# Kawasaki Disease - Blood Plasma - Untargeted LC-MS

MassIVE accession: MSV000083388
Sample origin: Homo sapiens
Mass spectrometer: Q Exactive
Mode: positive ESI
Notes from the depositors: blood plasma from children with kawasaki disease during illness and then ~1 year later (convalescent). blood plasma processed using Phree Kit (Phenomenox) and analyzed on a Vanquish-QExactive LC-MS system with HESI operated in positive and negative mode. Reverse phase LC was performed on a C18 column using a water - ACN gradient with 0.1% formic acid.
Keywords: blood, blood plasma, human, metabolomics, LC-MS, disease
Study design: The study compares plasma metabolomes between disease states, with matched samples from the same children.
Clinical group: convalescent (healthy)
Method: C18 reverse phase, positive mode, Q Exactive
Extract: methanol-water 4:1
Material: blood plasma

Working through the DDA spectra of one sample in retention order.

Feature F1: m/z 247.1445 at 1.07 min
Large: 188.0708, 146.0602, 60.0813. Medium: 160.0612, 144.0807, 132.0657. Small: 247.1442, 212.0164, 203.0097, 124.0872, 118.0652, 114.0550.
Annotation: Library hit: Hypaphorine; C14H18N2O2; [M+H]+; C[N+](C)(C)C(Cc1c[nH]c2ccccc12)C(=O)[O-].
Peak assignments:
60.0813 = C3H10N+ protonated trimethylamine
118.0652 = C8H8N+ from *c1c[nH]c2ccccc12
144.0807 = C10H10N+
146.0602 = C9H8NO+
188.0708 = C11H10NO2+
247.1442 = C14H19N2O2+ precursor

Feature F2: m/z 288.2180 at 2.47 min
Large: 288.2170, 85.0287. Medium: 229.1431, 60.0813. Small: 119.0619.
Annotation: Composition C15H30NO4+; not identified further.
Peak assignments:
60.0813 = C3H10N+
85.0287 = C4H5O2+
229.1431 = C12H21O4+
288.2170 = C15H30NO4+ precursor

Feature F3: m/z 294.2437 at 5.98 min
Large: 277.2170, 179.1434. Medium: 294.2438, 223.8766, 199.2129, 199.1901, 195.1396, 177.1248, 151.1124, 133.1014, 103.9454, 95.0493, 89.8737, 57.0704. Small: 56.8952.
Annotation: Composition C18H32NO2+; not identified further.
Peak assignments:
57.0704 = C4H9+
95.0493 = C6H7O+
133.1014 = C10H13+
151.1124 = C10H15O+
179.1434 = C12H19O+
277.2170 = C18H29O2+
294.2438 = C18H32NO2+ precursor

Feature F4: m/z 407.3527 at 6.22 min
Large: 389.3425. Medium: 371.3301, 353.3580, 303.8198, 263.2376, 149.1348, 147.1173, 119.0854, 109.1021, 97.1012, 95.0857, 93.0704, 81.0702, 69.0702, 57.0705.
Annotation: Composition C26H47O3+; not identified further.
Peak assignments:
57.0705 = C4H9+
69.0702 = C5H9+
81.0702 = C6H9+
93.0704 = C7H9+
95.0857 = C7H11+
97.1012 = C7H13+
109.1021 = C8H13+
119.0854 = C9H11+
147.1173 = C11H15+
263.2376 = C18H31O+
371.3301 = C26H43O+
389.3425 = C26H45O2+

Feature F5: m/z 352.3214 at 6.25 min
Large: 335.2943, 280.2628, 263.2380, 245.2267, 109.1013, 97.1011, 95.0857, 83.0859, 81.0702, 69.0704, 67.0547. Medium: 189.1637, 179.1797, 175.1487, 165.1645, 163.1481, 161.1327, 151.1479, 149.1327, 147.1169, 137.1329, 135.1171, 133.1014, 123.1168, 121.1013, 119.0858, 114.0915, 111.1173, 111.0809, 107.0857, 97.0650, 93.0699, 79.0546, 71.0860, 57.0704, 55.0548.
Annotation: Composition C22H42NO2+; not identified further.
Peak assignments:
55.0548 = C4H7+
57.0704 = C4H9+
67.0547 = C5H7+
69.0704 = C5H9+
71.0860 = C5H11+
79.0546 = C6H7+
81.0702 = C6H9+
83.0859 = C6H11+
93.0699 = C7H9+
95.0857 = C7H11+
97.0650 = C6H9O+
97.1011 = C7H13+
107.0857 = C8H11+
109.1013 = C8H13+
111.0809 = C7H11O+
111.1173 = C8H15+
119.0858 = C9H11+
121.1013 = C9H13+
123.1168 = C9H15+
133.1014 = C10H13+
135.1171 = C10H15+
137.1329 = C10H17+
147.1169 = C11H15+
149.1327 = C11H17+
151.1479 = C11H19+
161.1327 = C12H17+
163.1481 = C12H19+
165.1645 = C12H21+
175.1487 = C13H19+
179.1797 = C13H23+
189.1637 = C14H21+
263.2380 = C18H31O+
280.2628 = C18H34NO+
335.2943 = C22H39O2+
